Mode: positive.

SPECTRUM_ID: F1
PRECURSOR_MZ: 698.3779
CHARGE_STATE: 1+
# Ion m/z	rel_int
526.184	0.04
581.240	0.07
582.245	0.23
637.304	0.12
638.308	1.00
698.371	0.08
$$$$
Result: C40H47F3N7O+ fits the precursor and fragments; [M+H]+ of C40H46F3N7O. Structure not assigned. It comes off at 2.6 min.
Peaks:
- m/z 526.184 C30H23F3N5O+ (loss of C10H24N2)
- m/z 582.245 C34H31F3N5O+ (loss of C6H16N2)
- m/z 637.304 C38H38F3N5O+•
- m/z 638.308 C38H39F3N5O+ (loss of C2H8N2)

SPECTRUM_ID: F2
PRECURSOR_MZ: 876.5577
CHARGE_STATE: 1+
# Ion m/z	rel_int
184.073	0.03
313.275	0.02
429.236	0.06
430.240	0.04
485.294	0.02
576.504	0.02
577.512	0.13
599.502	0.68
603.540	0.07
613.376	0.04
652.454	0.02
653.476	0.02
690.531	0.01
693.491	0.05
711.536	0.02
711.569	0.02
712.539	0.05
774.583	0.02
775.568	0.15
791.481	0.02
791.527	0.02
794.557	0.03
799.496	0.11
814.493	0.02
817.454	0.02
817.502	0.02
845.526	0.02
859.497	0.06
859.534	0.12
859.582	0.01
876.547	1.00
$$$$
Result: Level 3: PI 36:4 | C45H79O13P | [M+NH4]+. Sum composition; the individual chains are not resolved. It comes off at 5.4 min.
Peaks:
- m/z 430.240 C28H32NO3+
- m/z 599.502 C39H67O4+
- m/z 693.491 C40H69O9+ (loss of C5H14NO4P)
- m/z 712.539 C40H74NO9+ (loss of C5H9O4P)
- m/z 794.557 C41H81NO11P+ (loss of C4H2O2)
- m/z 859.534 C45H80O13P+ (loss of NH3)

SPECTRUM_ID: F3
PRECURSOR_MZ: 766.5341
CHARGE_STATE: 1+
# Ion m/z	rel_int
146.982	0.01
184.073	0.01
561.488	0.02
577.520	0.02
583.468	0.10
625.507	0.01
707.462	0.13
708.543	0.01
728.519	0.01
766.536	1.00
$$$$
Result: The ion is C41H78NNaO8P+. It comes off at 5.9 min.
Peaks:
- m/z 146.982 C2H5NaO4P+
- m/z 707.462 C38H69NaO8P+ (loss of C3H9N)
- m/z 728.519 C38H76NNaO8P+ (loss of C3H2)
- m/z 766.536 precursor

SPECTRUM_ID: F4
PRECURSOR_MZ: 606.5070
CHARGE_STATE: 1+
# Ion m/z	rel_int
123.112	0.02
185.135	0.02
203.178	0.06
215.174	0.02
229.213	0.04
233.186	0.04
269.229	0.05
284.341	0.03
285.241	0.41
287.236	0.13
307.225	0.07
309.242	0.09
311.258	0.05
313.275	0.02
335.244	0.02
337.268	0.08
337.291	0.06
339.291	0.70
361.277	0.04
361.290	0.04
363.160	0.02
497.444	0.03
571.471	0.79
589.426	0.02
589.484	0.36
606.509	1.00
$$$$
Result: Level 3: DG 34:4 | C37H64O5 | [M+NH4]+. Sum composition; the individual chains are not resolved. It comes off at 7.0 min.
Peaks:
- m/z 285.241 C17H33O3+
- m/z 287.236 C20H31O+
- m/z 309.242 C19H33O3+
- m/z 311.258 C19H35O3+
- m/z 339.291 C21H39O3+
- m/z 571.471 C37H63O4+ (loss of H2O + NH3)
- m/z 589.484 C37H65O5+ (loss of NH3)
- m/z 606.509 precursor

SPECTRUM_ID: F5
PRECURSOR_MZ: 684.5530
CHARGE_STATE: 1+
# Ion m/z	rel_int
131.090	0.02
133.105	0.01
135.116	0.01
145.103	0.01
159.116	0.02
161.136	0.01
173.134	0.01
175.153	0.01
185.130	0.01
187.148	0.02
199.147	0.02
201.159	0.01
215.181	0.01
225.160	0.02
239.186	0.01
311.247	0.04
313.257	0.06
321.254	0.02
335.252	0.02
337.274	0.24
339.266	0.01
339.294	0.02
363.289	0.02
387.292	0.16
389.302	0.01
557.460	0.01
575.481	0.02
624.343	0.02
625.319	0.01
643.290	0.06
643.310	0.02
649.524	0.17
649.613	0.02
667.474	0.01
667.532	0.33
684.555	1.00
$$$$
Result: diacylglycerol; DG 18:2_22:5; C43H70O5; [M+NH4]+. It comes off at 7.3 min.
Peaks:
- m/z 159.116 C12H15+
- m/z 187.148 C14H19+
- m/z 199.147 C15H19+
- m/z 215.181 C16H23+
- m/z 337.274 C21H37O3+
- m/z 363.289 C23H39O3+
- m/z 387.292 C25H39O3+
- m/z 575.481 C40H63O2+ (loss of C3H11NO3)
- m/z 649.524 C43H69O4+ (loss of H2O + NH3)
- m/z 667.532 C43H71O5+ (loss of NH3)
- m/z 684.555 precursor

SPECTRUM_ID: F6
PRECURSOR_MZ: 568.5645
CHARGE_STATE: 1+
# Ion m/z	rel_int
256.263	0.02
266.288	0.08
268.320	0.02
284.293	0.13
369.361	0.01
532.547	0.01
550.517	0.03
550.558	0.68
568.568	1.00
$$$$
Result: Cer 36:0;O2, C36H73NO3, [M+H]+ (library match). Class: ceramide. It comes off at 7.6 min.
Peaks:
- m/z 532.547 C36H70NO+ (loss of 2 H2O)
- m/z 550.558 C36H72NO2+ (loss of H2O)
- m/z 568.568 precursor

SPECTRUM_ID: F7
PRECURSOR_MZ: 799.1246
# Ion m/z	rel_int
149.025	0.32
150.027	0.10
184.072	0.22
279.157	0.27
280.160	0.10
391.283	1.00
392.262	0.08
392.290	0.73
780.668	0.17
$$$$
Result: Not annotated. It comes off at 7.9 min.

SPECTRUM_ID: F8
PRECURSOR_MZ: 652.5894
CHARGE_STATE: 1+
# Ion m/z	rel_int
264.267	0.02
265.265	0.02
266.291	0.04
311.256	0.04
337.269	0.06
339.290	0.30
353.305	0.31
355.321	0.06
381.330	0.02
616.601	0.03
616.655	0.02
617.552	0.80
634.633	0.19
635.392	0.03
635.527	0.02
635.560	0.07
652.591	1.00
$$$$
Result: Level 3: DG 18:1_19:1 | C40H74O5 | [M+NH4]+. Double-bond positions are not determined. It comes off at 8.3 min.
Peaks:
- m/z 339.290 C21H39O3+
- m/z 353.305 C22H41O3+
- m/z 355.321 C22H43O3+
- m/z 617.552 C40H73O4+ (loss of H2O + NH3)
- m/z 635.560 C40H75O5+ (loss of NH3)
- m/z 652.591 precursor

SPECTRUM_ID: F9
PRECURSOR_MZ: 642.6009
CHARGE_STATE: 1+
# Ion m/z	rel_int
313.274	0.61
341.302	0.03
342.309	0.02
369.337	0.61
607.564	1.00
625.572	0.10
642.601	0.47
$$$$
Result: Level 3: DG 16:0_20:0 | C39H76O5 | [M+NH4]+. Branching and the place of the chain on the backbone are not determined. It comes off at 8.5 min.
Peaks:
- m/z 313.274 C19H37O3+
- m/z 369.337 C23H45O3+
- m/z 607.564 C39H75O4+ (loss of H2O + NH3)
- m/z 642.601 precursor

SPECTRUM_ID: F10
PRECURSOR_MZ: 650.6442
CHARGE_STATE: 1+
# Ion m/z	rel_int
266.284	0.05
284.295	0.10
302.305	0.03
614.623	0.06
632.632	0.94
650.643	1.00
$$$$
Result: The ion is C42H84NO3+. Likely class: Sphingolipids. It comes off at 8.6 min.
Peaks:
- m/z 266.284 C18H36N+
- m/z 284.295 C18H38NO+
- m/z 614.623 C42H80NO+ (loss of 2 H2O)
- m/z 632.632 C42H82NO2+ (loss of H2O)
- m/z 650.643 precursor

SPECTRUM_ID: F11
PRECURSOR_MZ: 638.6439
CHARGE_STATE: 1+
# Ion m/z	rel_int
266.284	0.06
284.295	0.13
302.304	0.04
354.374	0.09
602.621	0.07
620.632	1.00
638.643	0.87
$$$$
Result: The ion is C41H84NO3+. Likely class: Sphingolipids. It comes off at 8.8 min.
Peaks:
- m/z 266.284 C18H36N+
- m/z 284.295 C18H38NO+
- m/z 354.374 C23H48NO+
- m/z 620.632 C41H82NO2+ (loss of H2O)
- m/z 638.643 precursor

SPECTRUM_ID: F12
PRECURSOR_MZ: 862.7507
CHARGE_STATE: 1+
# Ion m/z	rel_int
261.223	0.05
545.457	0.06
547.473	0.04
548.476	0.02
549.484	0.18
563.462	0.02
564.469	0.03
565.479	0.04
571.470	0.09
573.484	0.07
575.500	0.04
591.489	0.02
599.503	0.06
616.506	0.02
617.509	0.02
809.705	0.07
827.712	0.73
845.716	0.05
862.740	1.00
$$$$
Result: Likely formula C53H96O7 ([M+NH4]+, ion C53H100NO7+). It comes off at 9.0 min.
Peaks:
- m/z 261.223 C18H29O+
- m/z 545.457 C35H61O4+
- m/z 547.473 C35H63O4+
- m/z 809.705 C53H93O5+ (loss of 2 H2O + NH3)
- m/z 827.712 C53H95O6+ (loss of H2O + NH3)

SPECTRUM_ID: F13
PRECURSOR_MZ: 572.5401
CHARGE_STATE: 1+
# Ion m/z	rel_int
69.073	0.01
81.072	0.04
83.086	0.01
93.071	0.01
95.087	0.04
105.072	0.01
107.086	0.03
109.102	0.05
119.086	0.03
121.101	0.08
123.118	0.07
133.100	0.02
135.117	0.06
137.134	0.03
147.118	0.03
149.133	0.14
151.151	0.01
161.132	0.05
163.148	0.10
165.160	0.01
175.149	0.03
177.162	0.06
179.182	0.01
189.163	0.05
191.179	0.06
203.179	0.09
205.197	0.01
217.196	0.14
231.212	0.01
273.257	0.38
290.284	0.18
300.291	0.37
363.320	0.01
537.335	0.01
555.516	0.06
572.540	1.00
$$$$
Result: The ion is C38H70NO2+. It comes off at 9.1 min.
Peaks:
- m/z 107.086 C8H11+
- m/z 109.102 C8H13+
- m/z 119.086 C9H11+
- m/z 121.101 C9H13+
- m/z 123.118 C9H15+
- m/z 135.117 C10H15+
- m/z 137.134 C10H17+
- m/z 147.118 C11H15+
- m/z 149.133 C11H17+
- m/z 161.132 C12H17+
- m/z 163.148 C12H19+
- m/z 175.149 C13H19+
- m/z 191.179 C14H23+
- m/z 203.179 C15H23+
- m/z 217.196 C16H25+
- m/z 273.257 C20H33+
- m/z 290.284 C20H36N+
- m/z 300.291 C18H38NO2+
- m/z 555.516 C38H67O2+ (loss of NH3)
- m/z 572.540 precursor

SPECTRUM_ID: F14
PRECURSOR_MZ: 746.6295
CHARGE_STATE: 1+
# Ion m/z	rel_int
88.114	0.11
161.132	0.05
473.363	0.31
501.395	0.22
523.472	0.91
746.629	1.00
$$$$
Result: Tentative composition C46H84NO6+. It comes off at 9.2 min.
Peaks:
- m/z 161.132 C12H17+
- m/z 473.363 C30H49O4+
- m/z 501.395 C32H53O4+
- m/z 523.472 C33H63O4+
- m/z 746.629 precursor

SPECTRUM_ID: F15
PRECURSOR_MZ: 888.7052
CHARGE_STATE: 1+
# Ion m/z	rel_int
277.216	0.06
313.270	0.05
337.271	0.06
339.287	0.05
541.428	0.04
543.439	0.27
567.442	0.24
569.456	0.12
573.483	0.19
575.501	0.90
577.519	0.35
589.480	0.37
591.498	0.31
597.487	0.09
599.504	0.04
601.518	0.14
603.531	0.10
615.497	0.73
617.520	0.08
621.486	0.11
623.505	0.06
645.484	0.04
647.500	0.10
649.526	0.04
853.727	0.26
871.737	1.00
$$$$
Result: triacylglycerol; TG 54:10; C57H90O6; [M+NH4]+. Sum composition; the individual chains are not resolved. It comes off at 9.5 min.
Peaks:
- m/z 277.216 C18H29O2+
- m/z 541.428 C35H57O4+
- m/z 543.439 C35H59O4+
- m/z 567.442 C37H59O4+
- m/z 569.456 C37H61O4+
- m/z 577.519 C37H69O4+
- m/z 591.498 C37H67O5+
- m/z 597.487 C39H65O4+
- m/z 599.504 C39H67O4+
- m/z 601.518 C39H69O4+
- m/z 615.497 C39H67O5+
- m/z 621.486 C41H65O4+
- m/z 623.505 C41H67O4+

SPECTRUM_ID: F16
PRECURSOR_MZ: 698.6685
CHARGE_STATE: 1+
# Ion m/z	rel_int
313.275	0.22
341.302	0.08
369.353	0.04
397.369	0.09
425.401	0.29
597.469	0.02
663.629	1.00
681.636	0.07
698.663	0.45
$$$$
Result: Level 3: DG 16:0_24:0 | C43H84O5 | [M+NH4]+. It comes off at 9.6 min.
Peaks:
- m/z 313.275 C19H37O3+
- m/z 369.353 C27H45+
- m/z 397.369 C25H49O3+
- m/z 425.401 C27H53O3+
- m/z 663.629 C43H83O4+ (loss of H2O + NH3)
- m/z 698.663 precursor

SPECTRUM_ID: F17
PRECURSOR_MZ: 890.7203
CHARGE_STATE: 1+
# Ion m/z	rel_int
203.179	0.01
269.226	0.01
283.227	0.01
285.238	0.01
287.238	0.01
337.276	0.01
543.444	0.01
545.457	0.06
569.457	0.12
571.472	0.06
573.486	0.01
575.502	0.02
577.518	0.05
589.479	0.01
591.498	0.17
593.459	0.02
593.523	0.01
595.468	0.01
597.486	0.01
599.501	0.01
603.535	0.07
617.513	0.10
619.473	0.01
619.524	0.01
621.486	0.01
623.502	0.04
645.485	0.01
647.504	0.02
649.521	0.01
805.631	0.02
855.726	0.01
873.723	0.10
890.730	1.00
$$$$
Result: The ion is C57H96NO6+. Likely class: Glycerolipids. It comes off at 9.6 min.
Peaks:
- m/z 337.276 C21H37O3+
- m/z 545.457 C35H61O4+
- m/z 569.457 C37H61O4+
- m/z 571.472 C37H63O4+
- m/z 575.502 C37H67O4+
- m/z 577.518 C37H69O4+
- m/z 591.498 C37H67O5+
- m/z 593.459 C39H61O4+
- m/z 597.486 C39H65O4+
- m/z 599.501 C39H67O4+
- m/z 603.535 C39H71O4+
- m/z 617.513 C39H69O5+
- m/z 619.473 C41H63O4+
- m/z 621.486 C41H65O4+
- m/z 623.502 C41H67O4+
- m/z 645.485 C43H65O4+
- m/z 647.504 C43H67O4+
- m/z 805.631 C52H85O6+ (loss of C5H11N)
- m/z 873.723 C57H95NO5+•
- m/z 890.730 precursor

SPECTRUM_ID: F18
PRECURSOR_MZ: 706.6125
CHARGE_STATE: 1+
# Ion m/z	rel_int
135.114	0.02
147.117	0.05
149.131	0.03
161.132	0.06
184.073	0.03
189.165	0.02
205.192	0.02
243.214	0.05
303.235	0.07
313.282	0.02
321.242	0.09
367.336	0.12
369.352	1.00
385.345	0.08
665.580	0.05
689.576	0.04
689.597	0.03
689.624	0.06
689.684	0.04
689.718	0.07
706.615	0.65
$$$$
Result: Lipid CE 20:4;O (C47H76O3, [M+NH4]+); chains and positions are not fixed. It comes off at 9.7 min.
Peaks:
- m/z 147.117 C11H15+
- m/z 161.132 C12H17+
- m/z 321.242 C20H33O3+
- m/z 367.336 C27H43+
- m/z 369.352 C27H45+
- m/z 385.345 C27H45O+
- m/z 706.615 precursor

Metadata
Species: Homo sapiens
Method: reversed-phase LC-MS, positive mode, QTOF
Clinical group: healthy control
Material: plasma
Treatment: peak exercise
Project: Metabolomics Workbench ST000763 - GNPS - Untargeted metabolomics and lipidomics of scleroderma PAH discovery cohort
